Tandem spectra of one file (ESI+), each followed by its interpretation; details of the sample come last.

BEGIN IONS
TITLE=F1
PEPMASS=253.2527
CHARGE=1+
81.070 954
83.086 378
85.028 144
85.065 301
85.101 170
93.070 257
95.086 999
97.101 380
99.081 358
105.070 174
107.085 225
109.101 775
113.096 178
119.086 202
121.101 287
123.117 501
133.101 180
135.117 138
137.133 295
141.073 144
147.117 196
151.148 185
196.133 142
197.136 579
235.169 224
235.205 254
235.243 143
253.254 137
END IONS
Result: Composition C17H33O+; not identified further. (p = 0.99). RT = 640 s.
Peak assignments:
  81.070 C6H9+
  83.086 C6H11+
  85.065 C5H9O+
  85.101 C6H13+
  93.070 C7H9+
  95.086 C7H11+
  97.101 C7H13+
  99.081 C6H11O+
  107.085 C8H11+
  109.101 C8H13+
  113.096 C7H13O+
  121.101 C9H13+
  123.117 C9H15+
  135.117 C10H15+
  137.133 C10H17+
  151.148 C11H19+
  235.243 C17H31+ (H2O lost)
  253.254 C17H33O+ precursor

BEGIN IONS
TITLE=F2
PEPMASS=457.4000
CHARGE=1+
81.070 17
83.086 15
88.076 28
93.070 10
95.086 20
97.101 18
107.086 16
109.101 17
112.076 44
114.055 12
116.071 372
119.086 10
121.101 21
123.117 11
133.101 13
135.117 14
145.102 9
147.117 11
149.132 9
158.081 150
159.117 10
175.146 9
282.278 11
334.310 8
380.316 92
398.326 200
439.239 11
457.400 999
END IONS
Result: Composition C26H53N2O4+; not identified further. (p = 0.99). RT = 605 s.
Peak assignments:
  81.070 C6H9+
  88.076 C4H10NO+
  95.086 C7H11+
  97.101 C7H13+
  107.086 C8H11+
  109.101 C8H13+
  112.076 C6H10NO+
  116.071 C5H10NO2+
  121.101 C9H13+
  158.081 C7H12NO3+
  380.316 C23H42NO3+ (C3H11NO lost)
  398.326 C23H44NO4+ (C3H9N lost)
  457.400 C26H53N2O4+ precursor

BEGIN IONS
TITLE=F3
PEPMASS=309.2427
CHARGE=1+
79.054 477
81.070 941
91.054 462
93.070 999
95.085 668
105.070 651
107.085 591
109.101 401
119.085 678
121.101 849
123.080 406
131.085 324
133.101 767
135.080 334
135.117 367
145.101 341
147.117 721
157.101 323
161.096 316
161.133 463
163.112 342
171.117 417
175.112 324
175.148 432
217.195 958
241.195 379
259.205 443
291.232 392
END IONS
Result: Composition C19H33O3+; not identified further. (p = 1.00). RT = 600 s.
Peak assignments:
  79.054 C6H7+
  81.070 C6H9+
  91.054 C7H7+
  93.070 C7H9+
  95.085 C7H11+
  105.070 C8H9+
  107.085 C8H11+
  109.101 C8H13+
  119.085 C9H11+
  121.101 C9H13+
  123.080 C8H11O+
  131.085 C10H11+
  133.101 C10H13+
  135.080 C9H11O+
  135.117 C10H15+
  145.101 C11H13+
  147.117 C11H15+
  157.101 C12H13+
  161.096 C11H13O+
  161.133 C12H17+
  163.112 C11H15O+
  175.148 C13H19+
  217.195 C16H25+ (C3H8O3 lost)
  241.195 C18H25+ (CH8O3 lost)
  259.205 C18H27O+ (CH6O2 lost)
  291.232 C19H31O2+ (H2O lost)

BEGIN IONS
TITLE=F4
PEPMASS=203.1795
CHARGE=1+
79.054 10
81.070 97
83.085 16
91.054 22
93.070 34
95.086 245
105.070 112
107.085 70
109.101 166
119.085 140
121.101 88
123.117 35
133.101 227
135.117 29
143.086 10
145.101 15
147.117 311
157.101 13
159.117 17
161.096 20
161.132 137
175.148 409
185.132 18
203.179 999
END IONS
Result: Composition C15H23+; not identified further. (p = 1.00). RT = 633 s.
Peak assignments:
  81.070 C6H9+
  91.054 C7H7+
  93.070 C7H9+
  95.086 C7H11+
  105.070 C8H9+ (C7H14 lost)
  107.085 C8H11+ (C7H12 lost)
  109.101 C8H13+ (C7H10 lost)
  119.085 C9H11+ (C6H12 lost)
  121.101 C9H13+ (C6H10 lost)
  123.117 C9H15+ (C6H8 lost)
  133.101 C10H13+ (C5H10 lost)
  135.117 C10H15+ (C5H8 lost)
  147.117 C11H15+ (C4H8 lost)
  159.117 C12H15+ (C3H8 lost)
  161.132 C12H17+ (C3H6 lost)
  175.148 C13H19+ (C2H4 lost)
  203.179 C15H23+ precursor

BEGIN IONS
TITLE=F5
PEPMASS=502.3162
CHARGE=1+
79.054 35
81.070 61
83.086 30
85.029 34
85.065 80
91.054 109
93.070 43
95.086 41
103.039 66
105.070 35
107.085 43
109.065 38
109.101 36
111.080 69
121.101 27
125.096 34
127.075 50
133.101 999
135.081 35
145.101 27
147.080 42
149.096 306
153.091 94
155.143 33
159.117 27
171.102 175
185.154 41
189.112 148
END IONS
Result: [M+NH4]+ of C29H40O6; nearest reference CCCc1ccc(C2OC(C(O)CO)C3OC(c4ccc(CCC)cc4)OC(CCC)C3O2)cc1, or a close isomer. (Benzenoids > Benzene and substituted derivatives). RT = 653 s.
Peak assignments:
  79.054 C6H7+
  85.065 C5H9O+
  91.054 C7H7+
  105.070 C8H9+
  109.065 C7H9O+
  133.101 C10H13+
  147.080 C10H11O+
  149.096 C10H13O+
  153.091 C9H13O2+
  171.102 C9H15O3+
  189.112 C9H17O4+

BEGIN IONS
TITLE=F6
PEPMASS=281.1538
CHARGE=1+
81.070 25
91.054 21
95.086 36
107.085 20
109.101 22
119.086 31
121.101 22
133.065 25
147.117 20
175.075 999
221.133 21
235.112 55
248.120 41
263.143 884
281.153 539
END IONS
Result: Likely formula C19H20O2 ([M+H]+, ion C19H21O2+). (p = 0.83). RT = 620 s.
Peak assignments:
  175.075 C11H11O2+
  235.112 C17H15O+ (C2H6O lost)
  263.143 C19H19O+ (H2O lost)
  281.153 C19H21O2+ precursor

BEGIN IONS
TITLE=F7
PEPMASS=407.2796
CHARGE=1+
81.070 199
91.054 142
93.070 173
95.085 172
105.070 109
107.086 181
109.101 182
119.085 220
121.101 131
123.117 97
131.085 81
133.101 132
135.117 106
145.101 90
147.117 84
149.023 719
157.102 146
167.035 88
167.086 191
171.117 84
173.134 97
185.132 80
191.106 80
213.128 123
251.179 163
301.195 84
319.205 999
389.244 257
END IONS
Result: Likely formula C24H38O5 ([M+H]+, ion C24H39O5+). (p = 0.97). RT = 659 s.
Peak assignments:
  81.070 C6H9+
  91.054 C7H7+
  93.070 C7H9+
  95.085 C7H11+
  105.070 C8H9+
  107.086 C8H11+
  109.101 C8H13+
  119.085 C9H11+
  121.101 C9H13+
  123.117 C9H15+
  131.085 C10H11+
  133.101 C10H13+
  135.117 C10H15+
  145.101 C11H13+
  147.117 C11H15+
  149.023 C8H5O3+
  157.102 C12H13+
  167.035 C8H7O4+
  167.086 C13H11+
  171.117 C13H15+
  185.132 C14H17+
  213.128 C15H17O+
  319.205 C23H27O+ (CH12O4 lost)

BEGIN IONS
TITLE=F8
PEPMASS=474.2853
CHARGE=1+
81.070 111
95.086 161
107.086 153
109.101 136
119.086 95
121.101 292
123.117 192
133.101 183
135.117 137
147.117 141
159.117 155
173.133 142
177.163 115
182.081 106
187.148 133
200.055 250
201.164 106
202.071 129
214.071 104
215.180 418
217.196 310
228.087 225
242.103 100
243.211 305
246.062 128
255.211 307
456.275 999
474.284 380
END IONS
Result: Composition C27H40NO6+; not identified further. (p = 0.99). RT = 657 s.
Peak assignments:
  81.070 C6H9+
  95.086 C7H11+
  107.086 C8H11+
  109.101 C8H13+
  119.086 C9H11+
  121.101 C9H13+
  123.117 C9H15+
  133.101 C10H13+
  135.117 C10H15+
  147.117 C11H15+
  159.117 C12H15+
  173.133 C13H17+
  177.163 C13H21+
  182.081 C9H12NO3+
  187.148 C14H19+
  200.055 C8H10NO5+
  201.164 C15H21+
  202.071 C8H12NO5+
  214.071 C9H12NO5+
  215.180 C16H23+
  217.196 C16H25+
  228.087 C10H14NO5+
  242.103 C11H16NO5+
  243.211 C18H27+
  255.211 C19H27+
  456.275 C27H38NO5+ (H2O lost)
  474.284 C27H40NO6+ precursor

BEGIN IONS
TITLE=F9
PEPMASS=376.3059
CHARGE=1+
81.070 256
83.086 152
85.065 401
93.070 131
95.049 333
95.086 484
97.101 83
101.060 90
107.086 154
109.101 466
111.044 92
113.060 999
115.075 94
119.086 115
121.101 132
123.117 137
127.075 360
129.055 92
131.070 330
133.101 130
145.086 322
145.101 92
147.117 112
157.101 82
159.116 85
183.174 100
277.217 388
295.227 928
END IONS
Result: Likely formula C20H38O5 ([M+NH4]+, ion C20H42NO5+). (p = 0.98). RT = 649 s.
Peak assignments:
  81.070 C6H9+
  83.086 C6H11+
  85.065 C5H9O+
  93.070 C7H9+
  95.049 C6H7O+
  95.086 C7H11+
  97.101 C7H13+
  101.060 C5H9O2+
  107.086 C8H11+
  109.101 C8H13+
  111.044 C6H7O2+
  113.060 C6H9O2+
  115.075 C6H11O2+
  119.086 C9H11+
  121.101 C9H13+
  123.117 C9H15+
  127.075 C7H11O2+
  129.055 C6H9O3+
  131.070 C6H11O3+
  133.101 C10H13+
  145.086 C7H13O3+
  145.101 C11H13+
  147.117 C11H15+
  157.101 C12H13+
  159.116 C12H15+
  183.174 C12H23O+
  277.217 C18H29O2+ (C2H13NO3 lost)
  295.227 C18H31O3+ (C2H11NO2 lost)

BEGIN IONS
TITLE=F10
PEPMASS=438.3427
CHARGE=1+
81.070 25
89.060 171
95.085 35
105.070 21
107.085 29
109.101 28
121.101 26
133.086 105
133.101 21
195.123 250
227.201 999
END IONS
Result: Likely formula C22H44O7 ([M+NH4]+, ion C22H48NO7+). (p = 0.99). RT = 640 s.
Structure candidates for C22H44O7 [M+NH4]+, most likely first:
  CCCCCCCCCCCC(=O)OCCOCCOCCOCCOCCO, p=0.44
  other, p=0.56
Peak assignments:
  89.060 C4H9O2+
  133.086 C6H13O3+
  195.123 C8H19O5+
  227.201 C14H27O2+

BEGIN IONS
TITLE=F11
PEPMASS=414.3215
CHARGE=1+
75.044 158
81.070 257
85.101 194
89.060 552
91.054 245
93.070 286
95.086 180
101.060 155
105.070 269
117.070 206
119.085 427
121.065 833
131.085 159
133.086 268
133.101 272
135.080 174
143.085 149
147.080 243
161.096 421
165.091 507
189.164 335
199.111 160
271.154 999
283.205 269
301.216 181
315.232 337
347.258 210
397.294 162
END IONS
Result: Composition C23H44NO5+; not identified further. (p = 0.90). RT = 646 s.
Peak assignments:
  75.044 C3H7O2+
  81.070 C6H9+
  85.101 C6H13+
  91.054 C7H7+
  93.070 C7H9+
  95.086 C7H11+
  101.060 C5H9O2+
  105.070 C8H9+
  117.070 C9H9+
  119.085 C9H11+
  121.065 C8H9O+
  131.085 C10H11+
  133.101 C10H13+
  135.080 C9H11O+
  143.085 C11H11+
  147.080 C10H11O+
  161.096 C11H13O+
  165.091 C10H13O2+
  189.164 C14H21+
  199.111 C14H15O+
  271.154 C14H23O5+
  283.205 C20H27O+
  301.216 C20H29O2+
  315.232 C21H31O2+ (C2H13NO3 lost)
  347.258 C22H35O3+ (CH9NO2 lost)
  397.294 C23H41O5+ (NH3 lost)

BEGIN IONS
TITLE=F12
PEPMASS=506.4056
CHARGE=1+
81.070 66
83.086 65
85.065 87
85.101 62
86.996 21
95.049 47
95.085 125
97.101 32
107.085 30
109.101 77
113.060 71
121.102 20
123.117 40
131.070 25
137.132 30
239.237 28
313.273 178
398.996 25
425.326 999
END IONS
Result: Likely formula C27H52O7 ([M+NH4]+, ion C27H56NO7+). Class: Glycerolipids. (p = 0.99). RT = 704 s.
Peak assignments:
  81.070 C6H9+
  83.086 C6H11+
  85.065 C5H9O+
  85.101 C6H13+
  95.049 C6H7O+
  95.085 C7H11+
  109.101 C8H13+
  113.060 C6H9O2+
  313.273 C19H37O3+
  425.326 C25H45O5+ (C2H11NO2 lost)

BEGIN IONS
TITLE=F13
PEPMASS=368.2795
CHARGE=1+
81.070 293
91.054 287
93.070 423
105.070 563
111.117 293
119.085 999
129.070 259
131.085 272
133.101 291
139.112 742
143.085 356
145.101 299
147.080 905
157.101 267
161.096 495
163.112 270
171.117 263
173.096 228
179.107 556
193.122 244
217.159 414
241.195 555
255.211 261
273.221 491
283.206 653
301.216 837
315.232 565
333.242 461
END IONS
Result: Composition C21H38NO4+; not identified further. (p = 0.99). RT = 623 s.
Peak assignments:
  81.070 C6H9+
  91.054 C7H7+
  93.070 C7H9+
  105.070 C8H9+
  111.117 C8H15+
  119.085 C9H11+
  129.070 C10H9+
  131.085 C10H11+
  133.101 C10H13+
  139.112 C9H15O+
  143.085 C11H11+
  145.101 C11H13+
  147.080 C10H11O+
  157.101 C12H13+
  161.096 C11H13O+
  163.112 C11H15O+
  171.117 C13H15+
  173.096 C12H13O+
  179.107 C11H15O2+
  193.122 C12H17O2+
  241.195 C18H25+
  255.211 C19H27+
  273.221 C19H29O+ (C2H9NO3 lost)
  283.206 C20H27O+ (CH11NO3 lost)
  301.216 C20H29O2+ (CH9NO2 lost)
  315.232 C21H31O2+ (2 H2O + NH3 lost)
  333.242 C21H33O3+ (H2O + NH3 lost)

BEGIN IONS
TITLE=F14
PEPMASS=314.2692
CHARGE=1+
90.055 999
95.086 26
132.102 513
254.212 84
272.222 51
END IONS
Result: Likely formula C18H35NO3 ([M+H]+, ion C18H36NO3+). Class: Carboxylic acids and derivatives. (p = 0.96). RT = 660 s.
Peak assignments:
  90.055 C3H8NO2+
  132.102 C6H14NO2+
  254.212 C15H28NO2+ (C3H8O lost)
  272.222 C15H30NO3+ (C3H6 lost)

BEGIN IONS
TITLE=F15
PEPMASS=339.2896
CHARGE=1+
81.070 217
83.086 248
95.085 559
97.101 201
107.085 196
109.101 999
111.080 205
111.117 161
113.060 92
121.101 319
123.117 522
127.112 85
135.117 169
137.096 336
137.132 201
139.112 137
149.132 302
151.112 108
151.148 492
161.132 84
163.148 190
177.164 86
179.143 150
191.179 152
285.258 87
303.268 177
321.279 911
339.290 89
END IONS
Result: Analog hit: FA 18:2 | [M+H]+ | delta +58.0419 | +C3H6O. Formula C21H38O3, [M+H]+. The formula is firmer than the structure. RT = 647 s.
Peak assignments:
  81.070 C6H9+
  83.086 C6H11+
  95.085 C7H11+
  97.101 C7H13+
  107.085 C8H11+
  109.101 C8H13+
  111.080 C7H11O+
  111.117 C8H15+
  121.101 C9H13+
  123.117 C9H15+
  135.117 C10H15+
  137.096 C9H13O+
  137.132 C10H17+
  139.112 C9H15O+
  149.132 C11H17+
  151.112 C10H15O+
  151.148 C11H19+
  161.132 C12H17+
  163.148 C12H19+
  179.143 C12H19O+
  303.268 C21H35O+ (2 H2O lost)
  321.279 C21H37O2+ (H2O lost)
  339.290 C21H39O3+ precursor

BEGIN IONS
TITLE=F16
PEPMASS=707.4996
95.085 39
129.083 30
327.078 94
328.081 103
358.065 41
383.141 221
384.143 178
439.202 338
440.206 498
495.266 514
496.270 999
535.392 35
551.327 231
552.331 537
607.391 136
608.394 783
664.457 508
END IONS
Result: No annotation. RT = 679 s

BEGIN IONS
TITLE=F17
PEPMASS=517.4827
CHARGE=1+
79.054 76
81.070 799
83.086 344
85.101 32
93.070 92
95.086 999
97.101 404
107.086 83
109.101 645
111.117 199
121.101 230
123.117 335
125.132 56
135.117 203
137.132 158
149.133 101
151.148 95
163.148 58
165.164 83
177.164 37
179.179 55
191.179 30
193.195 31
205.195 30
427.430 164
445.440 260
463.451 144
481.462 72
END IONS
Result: Likely formula C31H64O5 ([M+H]+, ion C31H65O5+). Class: Fatty Acyls. (p = 0.97). RT = 650 s.
Peak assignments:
  79.054 C6H7+
  81.070 C6H9+
  83.086 C6H11+
  93.070 C7H9+
  95.086 C7H11+
  97.101 C7H13+
  107.086 C8H11+
  109.101 C8H13+
  111.117 C8H15+
  121.101 C9H13+
  123.117 C9H15+
  125.132 C9H17+
  135.117 C10H15+
  137.132 C10H17+
  149.133 C11H17+
  151.148 C11H19+
  163.148 C12H19+
  165.164 C12H21+
  179.179 C13H23+
  427.430 C31H55+ (H10O5 lost)
  445.440 C31H57O+ (H8O4 lost)
  463.451 C31H59O2+ (3 H2O lost)
  481.462 C31H61O3+ (2 H2O lost)

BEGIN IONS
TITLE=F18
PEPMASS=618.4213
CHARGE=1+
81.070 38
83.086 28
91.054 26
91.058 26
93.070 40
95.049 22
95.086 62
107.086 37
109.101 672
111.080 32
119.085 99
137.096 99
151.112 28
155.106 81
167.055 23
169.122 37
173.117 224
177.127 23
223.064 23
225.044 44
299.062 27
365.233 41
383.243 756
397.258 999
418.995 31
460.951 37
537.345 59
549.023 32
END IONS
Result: Likely formula C32H56O10 ([M+NH4]+, ion C32H60NO10+). (p = 0.96). RT = 649 s.
Peak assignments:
  93.070 C7H9+
  95.086 C7H11+
  109.101 C8H13+
  119.085 C9H11+
  137.096 C9H13O+
  155.106 C9H15O2+
  173.117 C9H17O3+
  383.243 C21H35O6+
  397.258 C22H37O6+

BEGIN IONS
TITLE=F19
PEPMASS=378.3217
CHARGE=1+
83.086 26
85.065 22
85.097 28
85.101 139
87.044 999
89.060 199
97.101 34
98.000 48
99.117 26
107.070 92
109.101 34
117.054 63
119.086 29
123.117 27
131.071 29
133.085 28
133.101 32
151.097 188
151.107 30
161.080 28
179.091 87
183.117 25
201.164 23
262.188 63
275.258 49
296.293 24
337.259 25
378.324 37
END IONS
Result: Likely formula C20H40O5 ([M+NH4]+, ion C20H44NO5+). (p = 0.90). RT = 676 s.
Structure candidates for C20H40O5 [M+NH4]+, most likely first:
  2-[2-(2-dodecoxyethoxy)ethoxy]ethyl acetate, CCCCCCCCCCCCOCCOCCOCCOC(C)=O, p=0.07
  methyl 3-[2-(2-dodecoxyethoxy)ethoxy]propanoate, CCCCCCCCCCCCOCCOCCOCCC(=O)OC, p=0.04
  other, p=0.89
Peak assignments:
  85.101 C6H13+
  87.044 C4H7O2+
  107.070 C4H11O3+
  117.054 C5H9O3+
  151.097 C6H15O4+
  179.091 C7H15O5+
  275.258 C16H35O3+
  378.324 C20H44NO5+ precursor

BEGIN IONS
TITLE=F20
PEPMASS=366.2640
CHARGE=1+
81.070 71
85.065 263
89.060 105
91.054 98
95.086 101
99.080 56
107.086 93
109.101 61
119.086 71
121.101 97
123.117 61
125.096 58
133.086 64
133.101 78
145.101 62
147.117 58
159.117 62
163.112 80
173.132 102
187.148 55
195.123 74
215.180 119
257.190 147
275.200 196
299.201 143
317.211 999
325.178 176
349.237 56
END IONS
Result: Composition C21H36NO4+; not identified further. (p = 0.98). RT = 630 s.
Peak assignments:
  81.070 C6H9+
  85.065 C5H9O+
  91.054 C7H7+
  95.086 C7H11+
  99.080 C6H11O+
  107.086 C8H11+
  109.101 C8H13+
  119.086 C9H11+
  121.101 C9H13+
  123.117 C9H15+
  125.096 C8H13O+
  133.101 C10H13+
  145.101 C11H13+
  147.117 C11H15+
  159.117 C12H15+
  163.112 C11H15O+
  173.132 C13H17+
  187.148 C14H19+
  215.180 C16H23+
  257.190 C18H25O+
  275.200 C18H27O2+ (C3H9NO2 lost)
  299.201 C20H27O2+ (CH9NO2 lost)
  317.211 C20H29O3+ (CH7NO lost)
  349.237 C21H33O4+ (NH3 lost)

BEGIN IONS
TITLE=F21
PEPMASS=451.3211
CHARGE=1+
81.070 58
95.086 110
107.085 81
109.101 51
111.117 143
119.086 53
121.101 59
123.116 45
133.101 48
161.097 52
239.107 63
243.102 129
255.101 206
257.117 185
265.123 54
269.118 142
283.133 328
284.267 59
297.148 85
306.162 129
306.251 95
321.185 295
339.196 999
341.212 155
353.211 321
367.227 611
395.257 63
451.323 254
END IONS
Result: Composition C30H43O3+; not identified further. Class: Prenol lipids. (p = 0.99). RT = 683 s.
Peak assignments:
  81.070 C6H9+
  95.086 C7H11+
  107.085 C8H11+
  109.101 C8H13+
  111.117 C8H15+
  119.086 C9H11+
  121.101 C9H13+
  123.116 C9H15+
  133.101 C10H13+
  161.097 C11H13O+
  239.107 C16H15O2+
  243.102 C15H15O3+
  255.101 C16H15O3+
  257.117 C16H17O3+
  265.123 C18H17O2+
  269.118 C17H17O3+
  283.133 C18H19O3+
  297.148 C19H21O3+
  306.162 C21H22O2+•
  321.185 C22H25O2+
  339.196 C22H27O3+
  341.212 C22H29O3+
  353.211 C23H29O3+ (C7H14 lost)
  367.227 C24H31O3+ (C6H12 lost)
  395.257 C26H35O3+ (C4H8 lost)
  451.323 C30H43O3+ precursor

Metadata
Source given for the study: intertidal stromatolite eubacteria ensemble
Acquired on: Q Exactive
Site: S1
Material: pool water (dissolved organic matter)
Setting: stromatolite barrage pool
Method: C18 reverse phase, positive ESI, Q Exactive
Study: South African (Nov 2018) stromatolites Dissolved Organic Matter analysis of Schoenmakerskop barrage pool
